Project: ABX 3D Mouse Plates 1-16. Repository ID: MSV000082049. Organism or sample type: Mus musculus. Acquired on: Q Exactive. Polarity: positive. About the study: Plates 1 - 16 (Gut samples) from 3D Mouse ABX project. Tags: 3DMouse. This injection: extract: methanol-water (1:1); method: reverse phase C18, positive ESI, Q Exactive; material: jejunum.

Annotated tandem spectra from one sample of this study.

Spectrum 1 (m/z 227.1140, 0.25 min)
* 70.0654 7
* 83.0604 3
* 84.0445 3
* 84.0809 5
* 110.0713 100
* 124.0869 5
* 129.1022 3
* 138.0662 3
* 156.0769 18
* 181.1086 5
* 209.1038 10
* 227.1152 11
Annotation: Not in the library, but it fragments like Histidinyl-Isoleucine (CCC(C)C(NC(=O)C(N)Cc1c[nH]cn1)C(=O)O) offset by -42.0470 = -C3H6. (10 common, 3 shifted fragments) So [M+H]+ of C9H14N4O3.
Assigned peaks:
- 70.0654 C4H8N+ (loss of C5H7N3O3)
- 83.0604 C4H7N2+ (loss of C5H8N2O3)
- 84.0445 C4H6NO+ (loss of C5H9N3O2)
- 84.0809 C5H10N+ (loss of C4H5N3O3)
- 110.0713 C5H8N3+ (loss of C4H7NO3)
- 138.0662 C6H8N3O+ (loss of C3H7NO2)
- 156.0769 C6H10N3O2+ (loss of C3H5NO)
- 181.1086 C8H13N4O+ (loss of CH2O2)
- 209.1038 C9H13N4O2+ (loss of H2O)
- 227.1152 C9H15N4O3+ (precursor)

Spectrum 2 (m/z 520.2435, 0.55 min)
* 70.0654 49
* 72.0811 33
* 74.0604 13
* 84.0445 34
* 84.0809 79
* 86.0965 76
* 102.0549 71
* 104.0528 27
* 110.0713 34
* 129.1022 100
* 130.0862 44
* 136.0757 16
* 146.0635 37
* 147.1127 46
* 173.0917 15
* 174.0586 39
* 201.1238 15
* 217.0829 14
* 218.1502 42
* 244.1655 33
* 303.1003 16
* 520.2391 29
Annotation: Ion C21H38N5O8S+, likely [M+H]+ of C21H37N5O8S; structure open. Class: Polypeptides.
Possible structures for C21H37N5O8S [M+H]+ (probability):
- CSCCC(NC(C)=O)C(=O)NC(CCC(=O)O)C(=O)NC(C)C(=O)NC(CCCCN)C(=O)O (in silico): 0.22
- other: 0.78
Assigned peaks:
- 70.0654 C4H8N+
- 72.0811 C4H10N+
- 74.0604 C3H8NO+
- 84.0445 C4H6NO+
- 84.0809 C5H10N+
- 86.0965 C5H12N+
- 102.0549 C4H8NO2+
- 104.0528 C4H10NS+
- 110.0713 C5H8N3+
- 130.0862 C6H12NO2+
- 136.0757 C8H10NO+
- 146.0635 C6H12NOS+
- 147.1127 C6H15N2O2+
- 173.0917 C7H13N2O3+
- 174.0586 C7H12NO2S+
- 201.1238 C9H17N2O3+
- 217.0829 C8H13N2O5+
- 218.1502 C9H20N3O3+
- 244.1655 C11H22N3O3+
- 303.1003 C12H19N2O5S+
- 520.2391 C21H38N5O8S+ (precursor)

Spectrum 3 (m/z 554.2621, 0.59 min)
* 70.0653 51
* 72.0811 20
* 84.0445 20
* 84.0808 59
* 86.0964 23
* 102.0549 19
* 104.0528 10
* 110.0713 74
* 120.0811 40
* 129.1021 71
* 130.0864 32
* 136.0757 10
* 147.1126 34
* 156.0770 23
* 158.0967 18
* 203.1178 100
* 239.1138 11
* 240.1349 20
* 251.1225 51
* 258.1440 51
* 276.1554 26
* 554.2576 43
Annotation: Ion C25H40N5O7S+, likely [M+H]+ of C25H39N5O7S; structure open. Class: Polypeptides.
Possible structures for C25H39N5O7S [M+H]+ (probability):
- CSCCC(NC(=O)C(N)Cc1ccccc1)C(=O)NC(CCC(=O)O)C(=O)NC(CCCCN)C(=O)O (in silico): 0.21
- other: 0.79
Assigned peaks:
- 70.0653 C4H8N+
- 72.0811 C4H10N+
- 84.0445 C4H6NO+
- 84.0808 C5H10N+
- 86.0964 C5H12N+
- 102.0549 C4H8NO2+
- 104.0528 C4H10NS+
- 110.0713 C5H8N3+
- 120.0811 C8H10N+
- 130.0864 C6H12NO2+
- 136.0757 C8H10NO+
- 147.1126 C6H15N2O2+
- 156.0770 C6H10N3O2+
- 158.0967 C11H12N+
- 203.1178 C12H15N2O+
- 240.1349 C11H18N3O3+
- 276.1554 C11H22N3O5+

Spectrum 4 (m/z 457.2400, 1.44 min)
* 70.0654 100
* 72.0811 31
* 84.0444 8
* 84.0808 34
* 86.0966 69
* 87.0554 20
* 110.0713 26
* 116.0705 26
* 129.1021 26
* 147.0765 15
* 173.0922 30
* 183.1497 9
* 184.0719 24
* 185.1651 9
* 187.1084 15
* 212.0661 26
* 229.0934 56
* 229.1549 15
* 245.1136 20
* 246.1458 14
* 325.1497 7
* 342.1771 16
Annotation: Ion C19H33N6O7+, likely [M+H]+ of C19H32N6O7; structure open. Class: Polypeptides.
Possible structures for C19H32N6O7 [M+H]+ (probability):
- CC(C)CC(NC(=O)C(CC(N)=O)NC(=O)C(N)CC(N)=O)C(=O)N1CCCC1C(=O)O (in silico): 0.11
- CCC(C)C(NC(=O)C(CC(N)=O)NC(=O)C(N)CC(N)=O)C(=O)N1CCCC1C(=O)O (in silico): 0.05
- other: 0.84
Assigned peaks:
- 70.0654 C4H8N+
- 72.0811 C4H10N+
- 84.0444 C4H6NO+
- 84.0808 C5H10N+
- 86.0966 C5H12N+
- 87.0554 C3H7N2O+
- 110.0713 C5H8N3+
- 116.0705 C5H10NO2+
- 147.0765 C5H11N2O3+
- 173.0922 C7H13N2O3+
- 183.1497 C10H19N2O+
- 184.0719 C7H10N3O3+
- 185.1651 C10H21N2O+
- 187.1084 C8H15N2O3+
- 212.0661 C8H10N3O4+
- 229.0934 C8H13N4O4+
- 229.1549 C11H21N2O3+
- 246.1458 C10H20N3O4+
- 325.1497 C14H21N4O5+ (loss of C5H12N2O2)
- 342.1771 C14H24N5O5+ (loss of C5H9NO2)

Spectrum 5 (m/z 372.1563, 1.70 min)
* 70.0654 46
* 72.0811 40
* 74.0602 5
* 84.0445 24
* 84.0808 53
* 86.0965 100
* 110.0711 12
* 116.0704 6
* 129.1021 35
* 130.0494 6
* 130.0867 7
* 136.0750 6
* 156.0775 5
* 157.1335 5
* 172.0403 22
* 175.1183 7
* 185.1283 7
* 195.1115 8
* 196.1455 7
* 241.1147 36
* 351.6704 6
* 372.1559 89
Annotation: Ion C14H27N3NaO5S+, likely [M+Na]+ of C14H27N3O5S; structure open. Class: Carboxylic acids and derivatives. This ion alone may not settle the call.
Assigned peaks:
- 70.0654 C4H8N+
- 72.0811 C4H10N+
- 74.0602 C3H8NO+
- 84.0445 C4H6NO+
- 84.0808 C5H10N+
- 86.0965 C5H12N+
- 110.0711 C5H8N3+
- 116.0704 C5H10NO2+
- 130.0494 C5H8NO3+
- 130.0867 C6H12NO2+
- 136.0750 C8H10NO+
- 156.0775 C6H10N3O2+
- 157.1335 C8H17N2O+
- 185.1283 C9H17N2O2+ (loss of C5H10NNaO3S)
- 195.1115 C8H16N2NaO2+ (loss of C6H11NO3S)
- 196.1455 C10H18N3O+ (loss of C4H9NaO4S)
- 372.1559 C14H27N3NaO5S+ (precursor)

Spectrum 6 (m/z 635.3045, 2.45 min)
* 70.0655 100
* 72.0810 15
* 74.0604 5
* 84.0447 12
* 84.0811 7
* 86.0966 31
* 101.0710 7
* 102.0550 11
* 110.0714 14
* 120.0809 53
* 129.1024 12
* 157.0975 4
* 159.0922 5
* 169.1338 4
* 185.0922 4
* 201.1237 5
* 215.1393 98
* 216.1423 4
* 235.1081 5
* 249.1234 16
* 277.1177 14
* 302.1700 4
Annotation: The ion is C29H43N6O10+.
Assigned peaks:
- 70.0655 C4H8N+
- 72.0810 C4H10N+
- 74.0604 C3H8NO+
- 84.0447 C4H6NO+
- 84.0811 C5H10N+
- 86.0966 C5H12N+
- 101.0710 C4H9N2O+
- 102.0550 C4H8NO2+
- 110.0714 C5H8N3+
- 120.0809 C8H10N+
- 159.0922 C10H11N2+
- 169.1338 C9H17N2O+
- 185.0922 C8H13N2O3+
- 201.1237 C9H17N2O3+
- 215.1393 C10H19N2O3+
- 235.1081 C12H15N2O3+
- 249.1234 C13H17N2O3+
- 277.1177 C14H17N2O4+

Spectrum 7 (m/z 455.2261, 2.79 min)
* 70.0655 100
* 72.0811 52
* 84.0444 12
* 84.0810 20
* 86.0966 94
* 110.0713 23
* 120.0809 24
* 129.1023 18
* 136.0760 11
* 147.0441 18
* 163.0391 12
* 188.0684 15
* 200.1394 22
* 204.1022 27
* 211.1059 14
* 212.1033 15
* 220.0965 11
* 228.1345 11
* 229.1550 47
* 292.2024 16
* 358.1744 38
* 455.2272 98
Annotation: Ion C22H32N4NaO5+, likely [M+Na]+ of C22H32N4O5; structure open. This ion alone may not settle the call.
Assigned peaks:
- 70.0655 C4H8N+
- 72.0811 C4H10N+
- 84.0444 C4H6NO+
- 84.0810 C5H10N+
- 86.0966 C5H12N+
- 110.0713 C5H8N3+
- 120.0809 C8H10N+
- 136.0760 C8H10NO+
- 147.0441 C9H7O2+
- 163.0391 C9H7O3+
- 188.0684 C9H11NNaO2+
- 200.1394 C9H18N3O2+
- 204.1022 C12H14NO2+
- 211.1059 C8H16N2NaO3+
- 212.1033 C9H14N3O3+
- 220.0965 C12H14NO3+
- 228.1345 C10H18N3O3+
- 229.1550 C11H21N2O3+
- 292.2024 C16H26N3O2+ (loss of C6H6NNaO3)
- 358.1744 C17H25N3NaO4+ (loss of C5H7NO)
- 455.2272 C22H32N4NaO5+ (precursor)

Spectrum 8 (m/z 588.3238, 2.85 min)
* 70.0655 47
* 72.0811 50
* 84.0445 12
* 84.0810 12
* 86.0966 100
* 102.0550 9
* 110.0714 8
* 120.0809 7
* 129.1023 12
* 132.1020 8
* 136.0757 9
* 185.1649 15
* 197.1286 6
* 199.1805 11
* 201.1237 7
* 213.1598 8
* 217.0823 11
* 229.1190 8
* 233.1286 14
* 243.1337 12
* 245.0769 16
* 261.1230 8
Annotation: Ion C26H46N5O10+, likely [M+H]+ of C26H45N5O10; structure open.
Assigned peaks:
- 70.0655 C4H8N+
- 72.0811 C4H10N+
- 84.0445 C4H6NO+
- 84.0810 C5H10N+
- 86.0966 C5H12N+
- 102.0550 C4H8NO2+
- 110.0714 C5H8N3+
- 120.0809 C8H10N+
- 132.1020 C6H14NO2+
- 136.0757 C8H10NO+
- 185.1649 C10H21N2O+
- 197.1286 C10H17N2O2+
- 199.1805 C11H23N2O+
- 201.1237 C9H17N2O3+
- 213.1598 C11H21N2O2+
- 217.0823 C8H13N2O5+
- 229.1190 C10H17N2O4+
- 233.1286 C13H17N2O2+
- 243.1337 C11H19N2O4+
- 245.0769 C9H13N2O6+
- 261.1230 C14H17N2O3+
